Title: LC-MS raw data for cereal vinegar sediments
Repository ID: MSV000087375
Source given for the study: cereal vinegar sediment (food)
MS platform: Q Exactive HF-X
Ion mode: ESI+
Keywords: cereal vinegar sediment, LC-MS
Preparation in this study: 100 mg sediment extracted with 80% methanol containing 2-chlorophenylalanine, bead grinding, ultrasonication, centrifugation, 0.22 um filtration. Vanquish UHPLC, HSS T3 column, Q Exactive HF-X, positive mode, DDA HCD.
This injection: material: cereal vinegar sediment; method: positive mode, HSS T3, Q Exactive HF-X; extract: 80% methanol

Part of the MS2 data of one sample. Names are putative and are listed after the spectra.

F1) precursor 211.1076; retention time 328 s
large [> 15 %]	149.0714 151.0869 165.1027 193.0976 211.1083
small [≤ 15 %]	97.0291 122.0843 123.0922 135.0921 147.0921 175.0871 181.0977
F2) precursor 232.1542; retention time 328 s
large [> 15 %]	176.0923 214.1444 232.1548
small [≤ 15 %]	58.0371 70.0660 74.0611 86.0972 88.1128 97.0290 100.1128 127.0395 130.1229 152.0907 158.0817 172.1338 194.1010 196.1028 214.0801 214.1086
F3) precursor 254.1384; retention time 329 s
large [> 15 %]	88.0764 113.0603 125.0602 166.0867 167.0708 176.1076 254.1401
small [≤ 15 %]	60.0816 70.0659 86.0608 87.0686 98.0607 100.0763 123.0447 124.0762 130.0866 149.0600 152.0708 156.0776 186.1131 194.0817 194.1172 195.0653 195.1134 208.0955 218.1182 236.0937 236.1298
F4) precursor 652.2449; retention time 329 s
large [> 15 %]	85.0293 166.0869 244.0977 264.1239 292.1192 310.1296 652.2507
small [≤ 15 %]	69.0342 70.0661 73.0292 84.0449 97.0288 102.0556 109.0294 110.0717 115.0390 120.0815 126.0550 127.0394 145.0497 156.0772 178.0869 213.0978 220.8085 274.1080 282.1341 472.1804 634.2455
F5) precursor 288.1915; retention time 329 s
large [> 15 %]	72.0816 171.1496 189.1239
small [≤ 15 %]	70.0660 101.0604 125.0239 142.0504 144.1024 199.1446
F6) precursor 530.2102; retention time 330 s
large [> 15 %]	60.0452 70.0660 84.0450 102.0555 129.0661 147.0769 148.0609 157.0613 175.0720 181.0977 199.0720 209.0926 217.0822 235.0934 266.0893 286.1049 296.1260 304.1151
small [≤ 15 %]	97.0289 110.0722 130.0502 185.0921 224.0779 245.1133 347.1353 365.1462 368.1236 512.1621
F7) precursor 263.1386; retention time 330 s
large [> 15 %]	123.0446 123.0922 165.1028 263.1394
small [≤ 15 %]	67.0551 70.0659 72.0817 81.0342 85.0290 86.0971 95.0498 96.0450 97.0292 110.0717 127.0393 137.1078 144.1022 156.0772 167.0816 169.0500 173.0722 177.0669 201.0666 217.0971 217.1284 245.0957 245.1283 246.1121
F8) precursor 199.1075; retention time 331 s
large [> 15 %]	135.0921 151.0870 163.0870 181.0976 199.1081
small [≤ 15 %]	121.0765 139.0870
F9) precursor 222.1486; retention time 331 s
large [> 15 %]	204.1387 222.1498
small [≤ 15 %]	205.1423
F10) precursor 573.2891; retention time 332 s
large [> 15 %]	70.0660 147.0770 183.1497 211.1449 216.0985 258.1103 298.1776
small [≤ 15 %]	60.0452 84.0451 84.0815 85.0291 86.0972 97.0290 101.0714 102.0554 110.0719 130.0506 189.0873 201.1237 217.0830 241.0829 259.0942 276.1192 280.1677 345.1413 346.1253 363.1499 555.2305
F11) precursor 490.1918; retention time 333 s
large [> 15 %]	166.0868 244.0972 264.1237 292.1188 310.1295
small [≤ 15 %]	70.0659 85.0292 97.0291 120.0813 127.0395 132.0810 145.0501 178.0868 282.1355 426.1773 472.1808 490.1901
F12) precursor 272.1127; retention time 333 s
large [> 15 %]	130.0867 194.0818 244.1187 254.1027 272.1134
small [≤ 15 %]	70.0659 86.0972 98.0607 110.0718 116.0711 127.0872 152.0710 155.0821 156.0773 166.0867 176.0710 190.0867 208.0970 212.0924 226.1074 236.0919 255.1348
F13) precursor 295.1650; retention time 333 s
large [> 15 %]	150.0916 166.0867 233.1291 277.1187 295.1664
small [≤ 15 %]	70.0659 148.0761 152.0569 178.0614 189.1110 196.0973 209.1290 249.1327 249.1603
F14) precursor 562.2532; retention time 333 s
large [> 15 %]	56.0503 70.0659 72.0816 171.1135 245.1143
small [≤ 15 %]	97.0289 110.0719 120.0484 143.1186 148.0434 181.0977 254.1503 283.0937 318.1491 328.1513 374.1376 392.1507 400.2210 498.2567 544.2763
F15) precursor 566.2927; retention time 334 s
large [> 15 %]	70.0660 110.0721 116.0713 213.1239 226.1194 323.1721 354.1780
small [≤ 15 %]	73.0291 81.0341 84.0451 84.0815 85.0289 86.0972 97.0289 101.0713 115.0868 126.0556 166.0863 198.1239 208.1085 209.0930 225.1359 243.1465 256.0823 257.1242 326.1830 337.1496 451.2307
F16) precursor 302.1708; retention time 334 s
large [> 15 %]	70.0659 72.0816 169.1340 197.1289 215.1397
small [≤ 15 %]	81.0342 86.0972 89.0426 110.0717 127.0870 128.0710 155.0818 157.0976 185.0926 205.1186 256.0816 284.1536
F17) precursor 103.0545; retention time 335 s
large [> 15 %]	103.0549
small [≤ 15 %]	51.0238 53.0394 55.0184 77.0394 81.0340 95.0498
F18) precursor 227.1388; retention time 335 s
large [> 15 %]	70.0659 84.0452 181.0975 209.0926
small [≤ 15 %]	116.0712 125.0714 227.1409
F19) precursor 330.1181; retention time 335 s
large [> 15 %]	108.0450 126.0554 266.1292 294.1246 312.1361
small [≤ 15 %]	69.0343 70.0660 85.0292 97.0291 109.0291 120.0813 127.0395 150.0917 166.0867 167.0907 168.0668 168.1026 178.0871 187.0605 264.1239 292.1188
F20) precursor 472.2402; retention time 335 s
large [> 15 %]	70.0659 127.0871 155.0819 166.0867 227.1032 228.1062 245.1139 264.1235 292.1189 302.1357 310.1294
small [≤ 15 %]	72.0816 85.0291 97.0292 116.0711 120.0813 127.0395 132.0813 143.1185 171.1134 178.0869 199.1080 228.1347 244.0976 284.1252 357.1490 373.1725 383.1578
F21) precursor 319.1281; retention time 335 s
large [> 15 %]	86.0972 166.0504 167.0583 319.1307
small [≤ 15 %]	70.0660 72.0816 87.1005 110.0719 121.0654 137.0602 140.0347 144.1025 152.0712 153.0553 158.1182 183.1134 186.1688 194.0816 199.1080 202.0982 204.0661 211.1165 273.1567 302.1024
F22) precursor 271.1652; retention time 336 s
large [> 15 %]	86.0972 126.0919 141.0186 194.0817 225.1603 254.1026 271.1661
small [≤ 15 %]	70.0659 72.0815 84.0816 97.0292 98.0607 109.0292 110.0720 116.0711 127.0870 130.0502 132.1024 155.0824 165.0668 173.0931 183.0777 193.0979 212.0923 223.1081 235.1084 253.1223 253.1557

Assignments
F1 (211.1076): Composition C10H15N2O3+; not identified further.
Peak formulas, by exact mass: m/z 97.0291 C5H5O2+ (loss of C5H10N2O) | m/z 123.0922 C7H11N2+ (loss of C3H4O3) | m/z 135.0921 C8H11N2+ (loss of C2H4O3) | m/z 147.0921 C9H11N2+ (loss of CH2O2 + H2O) | m/z 149.0714 C8H9N2O+ (loss of C2H6O2) | m/z 151.0869 C8H11N2O+ (loss of C2H4O2) | m/z 165.1027 C9H13N2O+ (loss of CH2O2) | m/z 175.0871 C10H11N2O+ (loss of 2 H2O) | m/z 181.0977 C9H13N2O2+ (loss of CH2O) | m/z 193.0976 C10H13N2O2+ (loss of H2O) | m/z 211.1083 C10H15N2O3+ precursor
F2 (232.1542): Composition C11H22NO4+; not identified further. Confidence 0.99.
Peak formulas, by exact mass: m/z 70.0660 C4H8N+ (loss of C7H14O4) | m/z 74.0611 C3H8NO+ (loss of C8H14O3) | m/z 86.0972 C5H12N+ (loss of C6H10O4) | m/z 88.1128 C5H14N+ (loss of C6H8O4) | m/z 97.0290 C5H5O2+ (loss of C6H17NO2) | m/z 100.1128 C6H14N+ (loss of C5H8O4) | m/z 127.0395 C6H7O3+ (loss of C5H15NO) | m/z 130.1229 C7H16NO+ (loss of C4H6O3) | m/z 158.0817 C7H12NO3+ (loss of C4H10O) | m/z 172.1338 C9H18NO2+ (loss of C2H4O2) | m/z 176.0923 C7H14NO4+ (loss of C4H8) | m/z 214.1444 C11H20NO3+ (loss of H2O) | m/z 232.1548 C11H22NO4+ precursor
F3 (254.1384): Ion C13H20NO4+, likely [M+H]+ of C13H19NO4; structure open. Confidence 0.84.
Peak formulas, by exact mass: m/z 60.0816 C3H10N+ (loss of C10H10O4) | m/z 70.0659 C4H8N+ (loss of C9H12O4) | m/z 86.0608 C4H8NO+ (loss of C9H12O3) | m/z 88.0764 C4H10NO+ (loss of C9H10O3) | m/z 98.0607 C5H8NO+ (loss of C8H12O3) | m/z 100.0763 C5H10NO+ (loss of C8H10O3) | m/z 113.0603 C6H9O2+ (loss of C7H11NO2) | m/z 123.0447 C7H7O2+ (loss of C6H13NO2) | m/z 124.0762 C7H10NO+ (loss of C6H10O3) | m/z 125.0602 C7H9O2+ (loss of C6H11NO2) | m/z 130.0866 C6H12NO2+ (loss of C7H8O2) | m/z 149.0600 C9H9O2+ (loss of C4H11NO2) | m/z 152.0708 C8H10NO2+ (loss of C5H10O2) | m/z 166.0867 C9H12NO2+ (loss of C4H8O2) | m/z 167.0708 C9H11O3+ (loss of C4H9NO) | m/z 176.1076 C11H14NO+ (loss of C2H6O3) | m/z 186.1131 C9H16NO3+ (loss of C4H4O) | m/z 194.0817 C10H12NO3+ (loss of C3H8O) | m/z 195.0653 C10H11O4+ (loss of C3H9N) | m/z 218.1182 C13H16NO2+ (loss of 2 H2O) | m/z 236.1298 C13H18NO3+ (loss of H2O) | m/z 254.1401 C13H20NO4+ precursor
F4 (652.2449): Ion C27H42NO17+, likely [M+H]+ of C27H41NO17; structure open.
Peak formulas, by exact mass: m/z 69.0342 C4H5O+ | m/z 70.0661 C4H8N+ | m/z 73.0292 C3H5O2+ | m/z 84.0449 C4H6NO+ | m/z 85.0293 C4H5O2+ | m/z 97.0288 C5H5O2+ | m/z 102.0556 C4H8NO2+ | m/z 109.0294 C6H5O2+ | m/z 115.0390 C5H7O3+ | m/z 120.0815 C8H10N+ | m/z 126.0550 C6H8NO2+ | m/z 127.0394 C6H7O3+ | m/z 145.0497 C6H9O4+ | m/z 166.0869 C9H12NO2+ | m/z 178.0869 C10H12NO2+ | m/z 213.0978 C7H17O7+ | m/z 244.0977 C14H14NO3+ | m/z 264.1239 C14H18NO4+ | m/z 274.1080 C15H16NO4+ | m/z 282.1341 C14H20NO5+ | m/z 292.1192 C15H18NO5+ | m/z 310.1296 C15H20NO6+ | m/z 652.2507 C27H42NO17+ precursor
F5 (288.1915): Ion C13H26N3O4+, likely [M+H]+ of C13H25N3O4; structure open. Confidence 0.99.
Peak formulas, by exact mass: m/z 70.0660 C4H8N+ | m/z 72.0816 C4H10N+ | m/z 101.0604 C5H9O2+ (loss of C8H17N3O2) | m/z 125.0239 C6H5O3+ (loss of C7H21N3O) | m/z 142.0504 C6H8NO3+ (loss of C7H18N2O) | m/z 144.1024 C7H14NO2+ (loss of C6H12N2O2) | m/z 171.1496 C9H19N2O+ (loss of C4H7NO3) | m/z 189.1239 C8H17N2O3+ (loss of C5H9NO) | m/z 199.1446 C10H19N2O2+ (loss of C3H7NO2)
F6 (530.2102): Ion C21H32N5O11+, likely [M+H]+ of C21H31N5O11; structure open. Likely class: Polypeptides. Confidence 0.96.
Peak formulas, by exact mass: m/z 60.0452 C2H6NO+ | m/z 70.0660 C4H8N+ | m/z 84.0450 C4H6NO+ | m/z 97.0289 C5H5O2+ | m/z 102.0555 C4H8NO2+ | m/z 110.0722 C5H8N3+ | m/z 129.0661 C5H9N2O2+ | m/z 130.0502 C5H8NO3+ | m/z 147.0769 C5H11N2O3+ | m/z 148.0609 C5H10NO4+ | m/z 157.0613 C6H9N2O3+ | m/z 175.0720 C6H11N2O4+ | m/z 181.0977 C9H13N2O2+ | m/z 185.0921 C8H13N2O3+ | m/z 199.0720 C8H11N2O4+ | m/z 209.0926 C10H13N2O3+ | m/z 217.0822 C8H13N2O5+ | m/z 235.0934 C8H15N2O6+ | m/z 245.1133 C8H15N5O4+• | m/z 266.0893 C10H12N5O4+ | m/z 286.1049 C11H16N3O6+ | m/z 296.1260 C13H18N3O5+ | m/z 304.1151 C11H18N3O7+ | m/z 368.1236 C16H20N2O8+•
F7 (263.1386): Tentative composition C14H19N2O3+.
Peak formulas, by exact mass: m/z 67.0551 C5H7+ (loss of C9H12N2O3) | m/z 70.0659 C4H8N+ (loss of C10H11NO3) | m/z 72.0817 C4H10N+ (loss of C10H9NO3) | m/z 81.0342 C5H5O+ (loss of C9H14N2O2) | m/z 85.0290 C4H5O2+ (loss of C10H14N2O) | m/z 86.0971 C5H12N+ (loss of C9H7NO3) | m/z 95.0498 C6H7O+ (loss of C8H12N2O2) | m/z 96.0450 C5H6NO+ (loss of C9H13NO2) | m/z 97.0292 C5H5O2+ (loss of C9H14N2O) | m/z 123.0446 C7H7O2+ (loss of C7H12N2O) | m/z 123.0922 C7H11N2+ (loss of C7H8O3) | m/z 127.0393 C6H7O3+ (loss of C8H12N2) | m/z 137.1078 C8H13N2+ (loss of C6H6O3) | m/z 144.1022 C7H14NO2+ (loss of C7H5NO) | m/z 165.1028 C9H13N2O+ (loss of C5H6O2) | m/z 167.0816 C8H11N2O2+ (loss of C6H8O) | m/z 173.0722 C10H9N2O+ (loss of C4H10O2) | m/z 177.0669 C9H9N2O2+ (loss of C5H10O) | m/z 201.0666 C11H9N2O2+ (loss of C3H10O) | m/z 263.1394 C14H19N2O3+ precursor
F8 (199.1075): Composition C9H15N2O3+; not identified further.
Peak formulas, by exact mass: m/z 121.0765 C7H9N2+ (loss of C2H6O3) | m/z 135.0921 C8H11N2+ (loss of CH2O2 + H2O) | m/z 139.0870 C7H11N2O+ (loss of C2H4O2) | m/z 151.0870 C8H11N2O+ (loss of CH4O2) | m/z 163.0870 C9H11N2O+ (loss of 2 H2O) | m/z 181.0976 C9H13N2O2+ (loss of H2O) | m/z 199.1081 C9H15N2O3+ precursor
F9 (222.1486): Composition C13H20NO2+; not identified further.
Peak formulas, by exact mass: m/z 204.1387 C13H18NO+ (loss of H2O) | m/z 222.1498 C13H20NO2+ precursor
F10 (573.2891): Ion C24H41N6O10+, likely [M+H]+ of C24H40N6O10; structure open. Likely class: Polypeptides.
Peak formulas, by exact mass: m/z 60.0452 C2H6NO+ | m/z 70.0660 C4H8N+ | m/z 84.0451 C4H6NO+ | m/z 84.0815 C5H10N+ | m/z 85.0291 C4H5O2+ | m/z 86.0972 C5H12N+ | m/z 97.0290 C5H5O2+ | m/z 101.0714 C4H9N2O+ | m/z 102.0554 C4H8NO2+ | m/z 110.0719 C5H8N3+ | m/z 130.0506 C5H8NO3+ | m/z 147.0770 C5H11N2O3+ | m/z 183.1497 C10H19N2O+ | m/z 189.0873 C7H13N2O4+ | m/z 201.1237 C9H17N2O3+ | m/z 211.1449 C11H19N2O2+ | m/z 216.0985 C8H14N3O4+ | m/z 217.0830 C8H13N2O5+ | m/z 241.0829 C10H13N2O5+ | m/z 258.1103 C10H16N3O5+ | m/z 280.1677 C14H22N3O3+ | m/z 298.1776 C14H24N3O4+ | m/z 345.1413 C13H21N4O7+ | m/z 346.1253 C13H20N3O8+ | m/z 363.1499 C8H23N6O10+
F11 (490.1918): Composition C21H32NO12+; not identified further. Likely class: Carboxylic acids and derivatives.
Peak formulas, by exact mass: m/z 70.0659 C4H8N+ | m/z 85.0292 C4H5O2+ | m/z 97.0291 C5H5O2+ | m/z 120.0813 C8H10N+ | m/z 127.0395 C6H7O3+ | m/z 132.0810 C9H10N+ | m/z 145.0501 C6H9O4+ | m/z 166.0868 C9H12NO2+ | m/z 178.0868 C10H12NO2+ | m/z 244.0972 C14H14NO3+ | m/z 264.1237 C14H18NO4+ | m/z 282.1355 C14H20NO5+ | m/z 292.1188 C15H18NO5+ (loss of C6H14O7) | m/z 310.1295 C15H20NO6+ (loss of C6H12O6) | m/z 426.1773 C20H28NO9+ (loss of CH2O2 + H2O) | m/z 490.1901 C21H32NO12+ precursor
F12 (272.1127): Composition C12H18NO6+; not identified further.
Peak formulas, by exact mass: m/z 70.0659 C4H8N+ | m/z 86.0972 C5H12N+ (loss of C7H6O6) | m/z 98.0607 C5H8NO+ (loss of C7H10O5) | m/z 116.0711 C5H10NO2+ (loss of C7H8O4) | m/z 130.0867 C6H12NO2+ (loss of C6H6O4) | m/z 152.0710 C8H10NO2+ (loss of C4H8O4) | m/z 166.0867 C9H12NO2+ (loss of C3H6O4) | m/z 176.0710 C10H10NO2+ (loss of C2H8O4) | m/z 190.0867 C11H12NO2+ (loss of CH6O4) | m/z 194.0818 C10H12NO3+ (loss of C2H6O3) | m/z 208.0970 C11H14NO3+ (loss of CH2O2 + H2O) | m/z 212.0924 C10H14NO4+ (loss of C2H4O2) | m/z 226.1074 C11H16NO4+ (loss of CH2O2) | m/z 236.0919 C12H14NO4+ (loss of 2 H2O) | m/z 244.1187 C11H18NO5+ (loss of CO) | m/z 254.1027 C12H16NO5+ (loss of H2O) | m/z 272.1134 C12H18NO6+ precursor
F13 (295.1650): Composition C15H23N2O4+; not identified further. Likely class: Carboxylic acids and derivatives.
Peak formulas, by exact mass: m/z 70.0659 C4H8N+ | m/z 148.0761 C9H10NO+ (loss of C6H13NO3) | m/z 150.0916 C9H12NO+ (loss of C6H11NO3) | m/z 166.0867 C9H12NO2+ (loss of C6H11NO2) | m/z 196.0973 C10H14NO3+ (loss of C5H9NO) | m/z 209.1290 C11H17N2O2+ (loss of C4H6O2) | m/z 233.1291 C13H17N2O2+ (loss of C2H6O2) | m/z 249.1603 C14H21N2O2+ (loss of CH2O2) | m/z 295.1664 C15H23N2O4+ precursor
F14 (562.2532): Ion C23H40N5O9S+, likely [M+H]+ of C23H39N5O9S; structure open. Confidence 1.00.
Peak formulas, by exact mass: m/z 56.0503 C3H6N+ | m/z 70.0659 C4H8N+ | m/z 72.0816 C4H10N+ | m/z 97.0289 C5H5O2+ | m/z 110.0719 C5H8N3+ | m/z 120.0484 C4H10NOS+ | m/z 143.1186 C7H15N2O+ | m/z 148.0434 C5H10NO2S+ | m/z 171.1135 C8H15N2O2+ | m/z 181.0977 C9H13N2O2+ | m/z 245.1143 C10H17N2O5+ | m/z 254.1503 C12H20N3O3+ | m/z 283.0937 C12H15N2O6+ | m/z 328.1513 C14H22N3O6+ | m/z 392.1507 C15H26N3O7S+ (loss of C8H14N2O2) | m/z 400.2210 C17H30N5O6+ (loss of C6H10O3S) | m/z 498.2567 C22H36N5O8+ (loss of CH4OS)
F15 (566.2927): Ion C25H40N7O8+, likely [M+H]+ of C25H39N7O8; structure open. Likely class: Polypeptides. Confidence 1.00.
Peak formulas, by exact mass: m/z 70.0660 C4H8N+ | m/z 73.0291 C3H5O2+ | m/z 81.0341 C5H5O+ | m/z 84.0451 C4H6NO+ | m/z 84.0815 C5H10N+ | m/z 85.0289 C4H5O2+ | m/z 86.0972 C5H12N+ | m/z 97.0289 C5H5O2+ | m/z 101.0713 C4H9N2O+ | m/z 110.0721 C5H8N3+ | m/z 115.0868 C5H11N2O+ | m/z 116.0713 C5H10NO2+ | m/z 126.0556 C6H8NO2+ | m/z 166.0863 C9H12NO2+ | m/z 198.1239 C9H16N3O2+ | m/z 208.1085 C10H14N3O2+ | m/z 209.0930 C10H13N2O3+ | m/z 213.1239 C10H17N2O3+ | m/z 225.1359 C10H17N4O2+ | m/z 226.1194 C10H16N3O3+ | m/z 243.1465 C10H19N4O3+ | m/z 256.0823 C11H14NO6+ | m/z 257.1242 C9H21O8+ | m/z 354.1780 C15H24N5O5+ | m/z 451.2307 C20H31N6O6+ (loss of C5H9NO2)
F16 (302.1708): Ion C13H24N3O5+, likely [M+H]+ of C13H23N3O5; structure open. Confidence 0.96.
Peak formulas, by exact mass: m/z 70.0659 C4H8N+ | m/z 72.0816 C4H10N+ | m/z 81.0342 C5H5O+ | m/z 86.0972 C5H12N+ | m/z 110.0717 C5H8N3+ (loss of C8H16O5) | m/z 127.0870 C6H11N2O+ (loss of C7H13NO4) | m/z 128.0710 C6H10NO2+ (loss of C7H14N2O3) | m/z 155.0818 C7H11N2O2+ (loss of C6H13NO3) | m/z 157.0976 C7H13N2O2+ (loss of C6H11NO3) | m/z 169.1340 C9H17N2O+ (loss of C4H7NO4) | m/z 185.0926 C8H13N2O3+ (loss of C5H11NO2) | m/z 197.1289 C10H17N2O2+ (loss of C3H7NO3) | m/z 205.1186 C8H17N2O4+ (loss of C5H7NO) | m/z 215.1397 C10H19N2O3+ (loss of C3H5NO2)
Possible structures for C13H23N3O5 [M+H]+ (probability): Pro-Val-Ser, CC(C)C(NC(=O)C1CCCN1)C(=O)NC(CO)C(=O)O (50%) | something else (50%)
F17 (103.0545): Composition C8H7+; not identified further.
Peak formulas, by exact mass: m/z 51.0238 C4H3+ (loss of C4H4) | m/z 53.0394 C4H5+ (loss of C4H2) | m/z 77.0394 C6H5+ (loss of C2H2) | m/z 103.0549 C8H7+ precursor
F18 (227.1388): Ion C11H19N2O3+, likely [M+H]+ of C11H18N2O3; structure open. Likely class: Carboxylic acids and derivatives. Confidence 0.91.
Peak formulas, by exact mass: m/z 70.0659 C4H8N+ (loss of C7H11NO3) | m/z 84.0452 C4H6NO+ (loss of C7H13NO2) | m/z 116.0712 C5H10NO2+ (loss of C6H9NO) | m/z 125.0714 C6H9N2O+ (loss of C5H10O2) | m/z 181.0975 C9H13N2O2+ (loss of C2H6O) | m/z 227.1409 C11H19N2O3+ precursor
F19 (330.1181): Ion C14H20NO8+, likely [M+H]+ of C14H19NO8; structure open.
Peak formulas, by exact mass: m/z 69.0343 C4H5O+ | m/z 70.0660 C4H8N+ | m/z 85.0292 C4H5O2+ | m/z 97.0291 C5H5O2+ | m/z 108.0450 C6H6NO+ | m/z 109.0291 C6H5O2+ | m/z 120.0813 C8H10N+ | m/z 126.0554 C6H8NO2+ | m/z 127.0395 C6H7O3+ | m/z 150.0917 C9H12NO+ (loss of C5H8O7) | m/z 166.0867 C9H12NO2+ (loss of C5H8O6) | m/z 168.0668 C8H10NO3+ (loss of C6H10O5) | m/z 168.1026 C9H14NO2+ (loss of C5H6O6) | m/z 178.0871 C10H12NO2+ (loss of C4H8O6) | m/z 187.0605 C8H11O5+ (loss of C6H9NO3)
F20 (472.2402): Ion C20H34N5O8+, likely [M+H]+ of C20H33N5O8; structure open. Likely class: Polypeptides. Confidence 1.00.
Peak formulas, by exact mass: m/z 70.0659 C4H8N+ | m/z 72.0816 C4H10N+ | m/z 85.0291 C4H5O2+ | m/z 97.0292 C5H5O2+ | m/z 116.0711 C5H10NO2+ | m/z 120.0813 C8H10N+ | m/z 127.0395 C6H7O3+ | m/z 127.0871 C6H11N2O+ | m/z 132.0813 C9H10N+ | m/z 143.1185 C7H15N2O+ | m/z 155.0819 C7H11N2O2+ | m/z 166.0867 C9H12NO2+ | m/z 171.1134 C8H15N2O2+ | m/z 178.0869 C10H12NO2+ | m/z 199.1080 C9H15N2O3+ | m/z 227.1032 C10H15N2O4+ | m/z 228.1347 C10H18N3O3+ | m/z 244.0976 C14H14NO3+ | m/z 245.1139 C10H17N2O5+ | m/z 264.1235 C14H18NO4+ | m/z 284.1252 C12H18N3O5+ (loss of C8H16N2O3) | m/z 292.1189 C15H18NO5+ (loss of C5H16N4O3) | m/z 302.1357 C12H20N3O6+ (loss of C8H14N2O2) | m/z 310.1294 C15H20NO6+ (loss of C5H14N4O2) | m/z 373.1725 C15H25N4O7+ (loss of C5H9NO) | m/z 383.1578 C16H23N4O7+ (loss of C4H11NO)
Possible structures for C20H33N5O8 [M+H]+ (probability): CC(NC(=O)C(N)C(C)C)C(=O)NCC(=O)N1CCCC1C(=O)NC(CCC(=O)O)C(=O)O (in silico) (10%) | something else (90%)
F21 (319.1281): Tentative composition C16H19N2O5+. Confidence 0.82.
Peak formulas, by exact mass: m/z 70.0660 C4H8N+ | m/z 72.0816 C4H10N+ | m/z 86.0972 C5H12N+ | m/z 121.0654 C8H9O+ (loss of C8H10N2O4) | m/z 137.0602 C8H9O2+ (loss of C8H10N2O3) | m/z 140.0347 C6H6NO3+ (loss of C10H13NO2) | m/z 144.1025 C7H14NO2+ (loss of C9H5NO3) | m/z 152.0712 C8H10NO2+ (loss of C8H9NO3) | m/z 153.0553 C8H9O3+ (loss of C8H10N2O2) | m/z 166.0504 C8H8NO3+ (loss of C8H11NO2) | m/z 167.0583 C8H9NO3+• | m/z 183.1134 C9H15N2O2+ (loss of C7H4O3) | m/z 194.0816 C10H12NO3+ (loss of C6H7NO2) | m/z 199.1080 C9H15N2O3+ (loss of C7H4O2) | m/z 204.0661 C11H10NO3+ (loss of C5H9NO2) | m/z 319.1307 C16H19N2O5+ precursor
F22 (271.1652): Composition C13H23N2O4+; not identified further. Likely class: Carboxylic acids and derivatives. Confidence 0.97.
Peak formulas, by exact mass: m/z 70.0659 C4H8N+ | m/z 72.0815 C4H10N+ (loss of C9H13NO4) | m/z 84.0816 C5H10N+ (loss of C8H13NO4) | m/z 86.0972 C5H12N+ (loss of C8H11NO4) | m/z 97.0292 C5H5O2+ (loss of C8H18N2O2) | m/z 98.0607 C5H8NO+ (loss of C8H15NO3) | m/z 109.0292 C6H5O2+ (loss of C7H18N2O2) | m/z 116.0711 C5H10NO2+ (loss of C8H13NO2) | m/z 126.0919 C7H12NO+ (loss of C6H11NO3) | m/z 127.0870 C6H11N2O+ (loss of C7H12O3) | m/z 130.0502 C5H8NO3+ (loss of C8H15NO) | m/z 132.1024 C6H14NO2+ (loss of C7H9NO2) | m/z 141.0186 C6H5O4+ (loss of C7H18N2) | m/z 155.0824 C7H11N2O2+ (loss of C6H12O2) | m/z 173.0931 C7H13N2O3+ (loss of C6H10O) | m/z 183.0777 C8H11N2O3+ (loss of C5H12O) | m/z 193.0979 C10H13N2O2+ (loss of C3H10O2) | m/z 194.0817 C10H12NO3+ (loss of C3H11NO) | m/z 212.0923 C10H14NO4+ (loss of C3H9N) | m/z 223.1081 C11H15N2O3+ (loss of C2H8O) | m/z 225.1603 C12H21N2O2+ (loss of CH2O2) | m/z 253.1557 C13H21N2O3+ (loss of H2O) | m/z 271.1661 C13H23N2O4+ precursor
